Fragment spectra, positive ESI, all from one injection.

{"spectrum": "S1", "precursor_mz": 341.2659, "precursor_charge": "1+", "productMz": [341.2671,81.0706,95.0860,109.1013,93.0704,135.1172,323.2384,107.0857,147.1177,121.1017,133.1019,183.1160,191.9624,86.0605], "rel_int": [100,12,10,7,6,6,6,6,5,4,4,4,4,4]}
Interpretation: Ion C18H38NaO4+, likely [M+Na]+ of C18H38O4; structure open. Another ion of the same compound would help confirm this. Confidence 0.91. RT = 655 s.
Fragment ions: 81.0706 = C6H9+; 93.0704 = C7H9+; 95.0860 = C7H11+; 107.0857 = C8H11+; 109.1013 = C8H13+; 121.1017 = C9H13+; 133.1019 = C10H13+; 135.1172 = C10H15+; 147.1177 = C11H15+; 341.2671 = C18H38NaO4+ precursor

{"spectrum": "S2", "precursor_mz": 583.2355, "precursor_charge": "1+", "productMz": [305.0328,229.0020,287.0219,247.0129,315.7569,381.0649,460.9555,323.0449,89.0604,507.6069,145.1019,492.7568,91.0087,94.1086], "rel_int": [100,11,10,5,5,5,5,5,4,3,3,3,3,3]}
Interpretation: Not annotated. RT = 661 s

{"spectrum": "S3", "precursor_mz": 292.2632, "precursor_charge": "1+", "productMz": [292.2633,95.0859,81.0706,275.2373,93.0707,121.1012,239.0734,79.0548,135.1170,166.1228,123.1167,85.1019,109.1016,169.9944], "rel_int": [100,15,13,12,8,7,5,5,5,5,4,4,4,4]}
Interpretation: The ion is C19H34NO+. Confidence 0.98. RT = 662 s.
Fragment ions: 79.0548 = C6H7+; 81.0706 = C6H9+; 85.1019 = C6H13+; 93.0707 = C7H9+; 95.0859 = C7H11+; 109.1016 = C8H13+; 121.1012 = C9H13+; 123.1167 = C9H15+; 135.1170 = C10H15+; 166.1228 = C10H16NO+; 275.2373 = C19H31O+ loss of NH3; 292.2633 = C19H34NO+ precursor

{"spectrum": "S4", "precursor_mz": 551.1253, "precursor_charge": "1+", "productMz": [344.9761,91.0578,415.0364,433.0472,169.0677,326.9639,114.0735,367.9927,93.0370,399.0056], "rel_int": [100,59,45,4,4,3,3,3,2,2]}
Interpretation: No confident match or formula. RT = 664 s

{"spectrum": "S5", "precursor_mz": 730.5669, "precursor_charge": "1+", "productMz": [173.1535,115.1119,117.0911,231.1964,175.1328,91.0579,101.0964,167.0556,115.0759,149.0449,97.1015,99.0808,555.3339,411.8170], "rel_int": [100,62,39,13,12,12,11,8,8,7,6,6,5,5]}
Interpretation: Ion C37H80NO12+, likely [M+NH4]+ of C37H76O12; structure open. Class: Organooxygen compounds. Confidence 0.90. RT = 664 s.
Ranked candidates for C37H76O12 [M+NH4]+: CCCCOCC(C)OCC(C)OCC(C)OCC(C)OCC(C)OCC(C)OCC(C)OCC(C)OCC(C)OCC(C)OCC(C)O, p=0.38; CCCCOC(C)COC(C)COC(C)COC(C)COC(C)COC(C)COC(C)COC(C)COC(C)COC(C)COC(C)CO, p=0.13; CCCCOCCCOCCCOCCCOCCCOCCCOCCCOCCCOCCCOCCCOCCCOCCCO, p=0.03; none of these, p=0.46
Fragment ions: 97.1015 = C7H13+; 99.0808 = C6H11O+; 101.0964 = C6H13O+; 115.0759 = C6H11O2+; 115.1119 = C7H15O+; 117.0911 = C6H13O2+; 149.0449 = C5H9O5+; 167.0556 = C5H11O6+; 173.1535 = C10H21O2+; 175.1328 = C9H19O3+; 231.1964 = C13H27O3+

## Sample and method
Source given for the study: environmental samples
Instrument: Q Exactive
Method: C18 reverse phase, Q Exactive
Depth (m): 10
Setting: nearshore
Material: seawater dissolved organic matter
Extract: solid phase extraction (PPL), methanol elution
Data set: DOM samples from Aruba 2019
